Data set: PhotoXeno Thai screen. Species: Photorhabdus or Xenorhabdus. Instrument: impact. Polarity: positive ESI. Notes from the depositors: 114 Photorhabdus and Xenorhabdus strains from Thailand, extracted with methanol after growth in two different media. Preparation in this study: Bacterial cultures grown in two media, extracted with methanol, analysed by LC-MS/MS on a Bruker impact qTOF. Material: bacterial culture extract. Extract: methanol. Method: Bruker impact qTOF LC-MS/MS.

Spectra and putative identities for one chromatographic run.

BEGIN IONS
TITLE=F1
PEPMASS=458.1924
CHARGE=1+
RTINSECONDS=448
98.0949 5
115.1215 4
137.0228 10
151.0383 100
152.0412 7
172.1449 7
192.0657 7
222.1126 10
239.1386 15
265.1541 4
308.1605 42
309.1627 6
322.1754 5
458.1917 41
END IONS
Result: Ion C23H28N3O7+, likely [M+H]+ of C23H27N3O7; structure open. Class: Benzene and substituted derivatives. (p = 0.94).
Chance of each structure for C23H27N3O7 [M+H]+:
- COc1cccc(C(=O)NCCCCNC(=O)C2N=C(c3cccc(O)c3O)OC2C)c1O (in silico) 11%
- none of these 89%
Peak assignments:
- 458.1917: C23H28N3O7+ (precursor)
- 239.1386: C12H19N2O3+
- 222.1126: C12H16NO3+
- 192.0657: C10H10NO3+
- 151.0383: C8H7O3+
- 137.0228: C7H5O3+
- 115.1215: C6H15N2+
- 98.0949: C6H12N+

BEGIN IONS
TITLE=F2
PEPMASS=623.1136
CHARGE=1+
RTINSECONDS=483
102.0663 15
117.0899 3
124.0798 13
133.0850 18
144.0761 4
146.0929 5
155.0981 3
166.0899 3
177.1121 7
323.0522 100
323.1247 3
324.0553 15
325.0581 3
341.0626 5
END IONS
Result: Composition C32H24NaO12+; not identified further. (p = 0.96)

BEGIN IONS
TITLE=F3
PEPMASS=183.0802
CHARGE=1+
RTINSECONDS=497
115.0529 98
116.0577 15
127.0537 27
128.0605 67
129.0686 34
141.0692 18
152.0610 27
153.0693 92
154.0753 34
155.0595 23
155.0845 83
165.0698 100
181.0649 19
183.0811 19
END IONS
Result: Composition C13H11O+; not identified further. (p = 0.99).
Peak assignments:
- 183.0811: C13H11O+ (precursor)
- 165.0698: C13H9+
- 155.0845: C12H11+
- 153.0693: C12H9+
- 141.0692: C11H9+
- 129.0686: C10H9+
- 127.0537: C10H7+
- 115.0529: C9H7+

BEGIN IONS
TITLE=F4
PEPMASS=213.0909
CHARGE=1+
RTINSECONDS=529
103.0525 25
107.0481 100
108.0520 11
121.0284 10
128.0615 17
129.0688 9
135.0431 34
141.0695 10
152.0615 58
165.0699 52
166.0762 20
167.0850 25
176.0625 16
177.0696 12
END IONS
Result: Composition C14H13O2+; not identified further. (p = 1.00).
Peak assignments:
- 177.0696: C14H9+
- 167.0850: C13H11+
- 165.0699: C13H9+
- 141.0695: C11H9+
- 135.0431: C8H7O2+
- 129.0688: C10H9+
- 121.0284: C7H5O2+
- 107.0481: C7H7O+
- 103.0525: C8H7+

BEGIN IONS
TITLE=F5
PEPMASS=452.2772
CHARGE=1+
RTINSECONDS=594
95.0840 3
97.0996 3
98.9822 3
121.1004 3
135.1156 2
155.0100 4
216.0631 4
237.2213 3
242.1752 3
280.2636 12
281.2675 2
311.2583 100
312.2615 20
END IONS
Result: Composition C21H43NO7P+; not identified further. Class: Glycerophospholipids. (p = 1.00).
Peak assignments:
- 311.2583: C19H35O3+
- 280.2636: C18H34NO+

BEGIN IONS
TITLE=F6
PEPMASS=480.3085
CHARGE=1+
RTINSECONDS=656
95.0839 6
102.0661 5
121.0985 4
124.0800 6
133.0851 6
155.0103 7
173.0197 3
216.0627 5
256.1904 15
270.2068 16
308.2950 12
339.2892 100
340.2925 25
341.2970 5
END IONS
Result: Level 3: C23H46NO7P | [M+H]+ | LPE 18:1 or isomer. Compound class: lysophosphatidylethanolamine.
Peak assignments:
- 339.2892: C21H39O3+
- 308.2950: C20H38NO+
- 173.0197: C3H10O6P+
- 121.0985: C9H13+
- 95.0839: C7H11+

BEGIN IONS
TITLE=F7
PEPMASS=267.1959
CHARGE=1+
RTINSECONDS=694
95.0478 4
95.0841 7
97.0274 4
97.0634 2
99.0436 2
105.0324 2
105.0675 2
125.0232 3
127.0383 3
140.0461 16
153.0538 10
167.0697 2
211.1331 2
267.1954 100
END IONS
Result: Ion C16H27O3+, likely [M+H]+ of C16H26O3; structure open. Class: Pyrans. (p = 0.98).
Peak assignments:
- 267.1954: C16H27O3+ (precursor)
- 211.1331: C12H19O3+
- 167.0697: C9H11O3+
- 153.0538: C8H9O3+
- 127.0383: C6H7O3+
- 125.0232: C6H5O3+
- 105.0675: C8H9+
- 105.0324: C7H5O+
- 99.0436: C5H7O2+
- 97.0634: C6H9O+
- 97.0274: C5H5O2+
- 95.0841: C7H11+
- 95.0478: C6H7O+

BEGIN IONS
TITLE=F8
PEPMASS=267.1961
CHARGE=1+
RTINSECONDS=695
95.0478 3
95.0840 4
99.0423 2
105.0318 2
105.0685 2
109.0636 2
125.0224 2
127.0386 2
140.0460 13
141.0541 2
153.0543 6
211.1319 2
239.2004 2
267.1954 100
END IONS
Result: Ion C16H27O3+, likely [M+H]+ of C16H26O3; structure open. Class: Pyrans. (p = 0.98).
Peak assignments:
- 267.1954: C16H27O3+ (precursor)
- 239.2004: C15H27O2+
- 211.1319: C12H19O3+
- 153.0543: C8H9O3+
- 141.0541: C7H9O3+
- 127.0386: C6H7O3+
- 125.0224: C6H5O3+
- 109.0636: C7H9O+
- 105.0685: C8H9+
- 105.0318: C7H5O+
- 99.0423: C5H7O2+
- 95.0840: C7H11+
- 95.0478: C6H7O+

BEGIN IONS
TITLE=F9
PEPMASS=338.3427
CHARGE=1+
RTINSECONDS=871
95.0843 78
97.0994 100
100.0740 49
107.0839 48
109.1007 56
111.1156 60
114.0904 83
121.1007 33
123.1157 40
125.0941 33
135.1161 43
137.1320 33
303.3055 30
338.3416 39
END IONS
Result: [M+H]+ of FA 22:1 amide, C22H43NO. (p = 0.94).
Peak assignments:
- 338.3416: C22H44NO+ (precursor)
- 303.3055: C22H39+
- 137.1320: C10H17+
- 135.1161: C10H15+
- 125.0941: C8H13O+
- 123.1157: C9H15+
- 121.1007: C9H13+
- 114.0904: C6H12NO+
- 111.1156: C8H15+
- 109.1007: C8H13+
- 107.0839: C8H11+
- 100.0740: C5H10NO+
- 97.0994: C7H13+
- 95.0843: C7H11+

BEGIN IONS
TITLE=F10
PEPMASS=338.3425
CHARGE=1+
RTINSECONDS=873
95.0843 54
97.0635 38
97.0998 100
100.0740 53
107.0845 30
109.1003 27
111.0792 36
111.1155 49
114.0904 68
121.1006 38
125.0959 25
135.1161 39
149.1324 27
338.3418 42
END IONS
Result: [M+H]+ of FA 22:1 amide, C22H43NO. (p = 0.96).
Peak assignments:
- 338.3418: C22H44NO+ (precursor)
- 149.1324: C11H17+
- 135.1161: C10H15+
- 125.0959: C8H13O+
- 121.1006: C9H13+
- 114.0904: C6H12NO+
- 111.1155: C8H15+
- 111.0792: C7H11O+
- 109.1003: C8H13+
- 107.0845: C8H11+
- 100.0740: C5H10NO+
- 97.0998: C7H13+
- 97.0635: C6H9O+
- 95.0843: C7H11+

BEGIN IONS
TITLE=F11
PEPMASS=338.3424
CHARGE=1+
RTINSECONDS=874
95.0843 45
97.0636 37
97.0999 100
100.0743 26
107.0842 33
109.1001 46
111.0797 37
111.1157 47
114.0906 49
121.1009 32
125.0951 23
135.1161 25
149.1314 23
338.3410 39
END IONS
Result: Tentative: FA 22:1 amide (C22H43NO, [M+H]+). (fatty acid amide).
Peak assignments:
- 338.3410: C22H44NO+ (precursor)
- 149.1314: C11H17+
- 135.1161: C10H15+
- 125.0951: C8H13O+
- 121.1009: C9H13+
- 114.0906: C6H12NO+
- 111.1157: C8H15+
- 109.1001: C8H13+
- 107.0842: C8H11+
- 100.0743: C5H10NO+
- 97.0999: C7H13+
- 95.0843: C7H11+
